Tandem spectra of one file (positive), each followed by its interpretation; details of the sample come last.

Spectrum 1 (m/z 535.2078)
105.032 (24, C7H5O+), 117.068 (39, C9H9+), 131.049 (54, C9H7O+), 167.086 (29, C13H11+), 211.112 (41, C15H15O+), 225.055 (13, C14H9O3+), 239.107 (37, C16H15O2+), 253.086 (18, C16H13O3+), 267.101 (39, C17H15O3+), 268.106 (14), 415.119 (14, C25H19O6+ (C9H12 lost)), 444.156 (17), 451.118 (31, C28H19O6+ (C6H12 lost)), 489.207 (15, C33H29O4+ (CH2O2 lost)), 493.164 (33, C31H25O6+ (C3H6 lost)), 517.203 (14, C34H29O5+ (H2O lost)), 518.207 (12), 535.212 (100, C34H31O6+ precursor)
Identity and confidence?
Ion C34H31O6+, likely [M+H]+ of C34H30O6; structure open. RT 651 s.
Candidates for C34H30O6 [M+H]+, with the chance of each: CC(C)C1=C(O)C(=O)C(C=Cc2ccccc2)=C(C2=C(C=Cc3ccccc3)C(=O)C(O)=C(C(C)C)C2=O)C1=O (in silico) 0.12; none of these 0.88

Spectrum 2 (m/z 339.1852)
101.949 (6), 109.037 (6, C3H6N2NaO+), 109.990 (5), 116.070 (5, C5H10NO2+), 129.103 (5, C6H13N2O+), 134.955 (6), 138.017 (11), 147.113 (8), 155.042 (78), 169.028 (11), 171.151 (5), 174.054 (4, C10H8NO2+ (C5H20NNaO3 lost)), 225.150 (8, C13H21O3+ (C2H7N2NaO2 lost)), 250.175 (11, C13H25NNaO2+ (C2H3NO3 lost)), 303.061 (7), 322.164 (33, C15H25NNaO5+ (NH3 lost)), 323.165 (5), 339.188 (100, C15H28N2NaO5+ precursor)
Identity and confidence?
Ion C15H28N2NaO5+, likely [M+Na]+ of C15H28N2O5; structure open. RT 423 s.
Candidates for C15H28N2O5 [M+Na]+, with the chance of each: 3-hydroxyundecanoyl asparagine, CCCCCCCCC(O)CC(=O)NC(CC(N)=O)C(=O)O (in silico) 0.19; none of these 0.81

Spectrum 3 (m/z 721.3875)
116.070 (25, C5H10NO2+), 136.075 (26, C8H10NO+), 171.148 (13, C9H19N2O+), 183.149 (17, C10H19N2O+), 199.144 (23, C10H19N2O2+), 211.144 (12, C11H19N2O2+), 217.134 (38, C13H17N2O+), 229.154 (41, C11H21N2O3+), 244.131 (11, C15H18NO2+), 245.128 (45), 263.140 (30), 326.209 (44), 360.192 (100), 361.195 (20), 425.192 (14), 523.255 (19, C28H35N4O6+ (C10H18N2O2 lost)), 553.333 (23), 719.357 (11)
Identity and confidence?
Ion C38H53N6O8+, likely [M+H]+ of C38H52N6O8; structure open. Class: Polypeptides. RT 346 s.

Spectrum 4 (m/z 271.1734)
98.058 (19), 102.053 (21, C4H8NO2+ (C8H15N3O lost)), 103.054 (19, C8H7+ (C4H16N4O3 lost)), 110.070 (32, C5H8N3+ (C7H15NO3 lost)), 111.054 (100, C5H7N2O+ (C7H16N2O2 lost)), 112.086 (90, C5H10N3+ (C7H13NO3 lost)), 120.079 (38), 127.086 (18, C6H11N2O+ (C6H12N2O2 lost)), 130.049 (32, C5H8NO3+ (C7H15N3 lost)), 130.064 (21, C9H8N+ (C3H15N3O3 lost)), 143.116 (19, C7H15N2O+ (C5H8N2O2 lost)), 155.116 (33, C8H15N2O+ (C4H8N2O2 lost)), 156.080 (20, C11H10N+ (CH13N3O3 lost)), 167.117 (40, C9H15N2O+ (C3H8N2O2 lost)), 179.120 (18), 197.126 (26, C10H17N2O2+ (C2H6N2O lost)), 208.145 (25, C11H18N3O+ (CH5NO2 lost)), 271.175 (60, C12H23N4O3+ precursor)
Best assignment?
Level 4: C12H22N4O3 | [M+H]+. RT 188 s.

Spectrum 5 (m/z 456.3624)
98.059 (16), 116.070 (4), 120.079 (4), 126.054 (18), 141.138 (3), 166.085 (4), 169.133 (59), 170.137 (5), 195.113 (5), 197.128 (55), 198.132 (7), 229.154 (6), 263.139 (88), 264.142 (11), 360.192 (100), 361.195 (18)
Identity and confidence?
Unknown. RT 301 s.

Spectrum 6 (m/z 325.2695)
95.084 (31, C7H11+), 97.100 (16, C7H13+), 107.085 (20, C8H11+), 109.100 (18, C8H13+), 111.043 (10, C6H7O2+), 111.079 (10, C7H11O+), 121.101 (14, C9H13+), 125.059 (11, C7H9O2+), 135.117 (8, C10H15+ (C10H22O3 lost)), 149.132 (16, C11H17+ (C9H20O3 lost)), 209.153 (16, C13H21O2+ (C7H16O lost)), 223.169 (17, C14H23O2+ (C6H14O lost)), 237.184 (18, C15H25O2+ (C5H12O lost)), 251.201 (20, C16H27O2+ (C4H10O lost)), 279.268 (12, C19H35O+ (CH2O2 lost)), 307.263 (100, C20H35O2+ (H2O lost)), 308.266 (20), 325.274 (11, C20H37O3+ precursor)
Best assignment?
Tentative composition C20H37O3+. RT 729 s.

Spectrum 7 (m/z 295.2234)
95.048 (4, C6H7O+), 95.085 (2, C7H11+), 99.006 (1, C4H3O3+ (C14H28 lost)), 109.101 (1, C8H13+ (C10H18O3 lost)), 113.023 (2, C5H5O3+ (C13H26 lost)), 125.023 (2, C6H5O3+ (C12H26 lost)), 127.112 (1), 139.039 (2, C7H7O3+ (C11H24 lost)), 154.061 (2), 169.122 (5, C10H17O2+ (C8H14O lost)), 210.125 (2), 211.134 (2, C12H19O3+ (C6H12 lost)), 223.133 (7, C13H19O3+ (C5H12 lost)), 224.138 (1), 239.164 (11, C14H23O3+ (C4H8 lost)), 240.169 (2), 253.180 (4, C15H25O3+ (C3H6 lost)), 295.227 (100, C18H31O3+ precursor)
What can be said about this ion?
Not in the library, but it fragments like Photopyrone A (CCCCCCc1c(O)cc(CC(C)C)oc1=O) offset by +42.0470 = +C3H6. 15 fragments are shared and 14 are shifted. Ion C18H31O3+, neutral C18H30O3. The link is tentative. RT 658 s.

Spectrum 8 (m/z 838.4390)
155.080 (25, C7H11N2O2+), 183.148 (33, C10H19N2O+), 211.143 (18, C11H19N2O2+), 217.134 (17, C13H17N2O+), 229.156 (13), 230.114 (52), 245.129 (20), 252.135 (25), 326.208 (41), 337.224 (76), 338.227 (19), 365.219 (84), 366.223 (13), 594.324 (100), 595.326 (33), 609.339 (22), 668.395 (12), 838.440 (90, C41H60N9O10+ precursor)
Best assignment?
Ion C41H60N9O10+, likely [M+H]+ of C41H59N9O10; structure open. RT 313 s.
Candidates for C41H59N9O10 [M+H]+, with the chance of each: CCC(C)C(NC(=O)C1CCCN1C(=O)CNC(=O)C1CCCN1C(=O)C(Cc1ccccc1)NC(=O)C1CCCN1)C(=O)N1CCCC1C(=O)NC(CC(N)=O)C(=O)O 0.52; CC(C)CC(NC(=O)C1CCCN1C(=O)CNC(=O)C1CCCN1C(=O)C(Cc1ccccc1)NC(=O)C1CCCN1)C(=O)N1CCCC1C(=O)NC(CC(N)=O)C(=O)O (in silico) 0.05; none of these 0.43

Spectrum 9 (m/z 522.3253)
98.059 (12, C5H8NO+), 120.080 (25), 126.054 (17, C6H8NO2+), 129.101 (6, C6H13N2O+), 183.149 (55, C10H19N2O+), 195.113 (9, C10H15N2O2+), 211.144 (67, C11H19N2O2+), 213.123 (20, C10H17N2O3+), 217.118 (14), 219.134 (6, C9H19N2O4+), 245.128 (20, C14H17N2O2+), 263.104 (8), 308.196 (12, C16H26N3O3+), 314.170 (28), 316.186 (39), 341.220 (6), 413.239 (100), 414.241 (11)
Identity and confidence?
Composition C26H44N5O6+; not identified further. Another ion of the same compound would help confirm this. RT 276 s.

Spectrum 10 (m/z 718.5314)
95.084 (10, C7H11+), 97.100 (4, C7H13+), 109.100 (7, C8H13+), 111.115 (4), 120.965 (4), 123.116 (4), 164.008 (8), 239.236 (6, C16H31O+), 265.253 (6, C18H33O+), 308.295 (5, C20H38NO+), 339.290 (3), 577.518 (100, C37H69O4+ (C2H8NO4P lost)), 578.521 (40), 579.524 (8)
What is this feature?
Fragments are those of a phosphatidylethanolamine. Mass fits PE 34:1, C39H76NO8P, as [M+H]+. RT 870 s.

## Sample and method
Organism or sample type: Photorhabdus or Xenorhabdus
Acquired on: impact
Preparation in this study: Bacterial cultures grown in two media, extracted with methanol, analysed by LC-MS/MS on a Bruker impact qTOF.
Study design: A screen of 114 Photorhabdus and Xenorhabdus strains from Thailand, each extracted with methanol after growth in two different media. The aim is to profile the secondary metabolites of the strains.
Sample: method: Bruker impact qTOF LC-MS/MS; material: bacterial culture extract; extract: methanol
Study: PhotoXeno Thai screen
Accession: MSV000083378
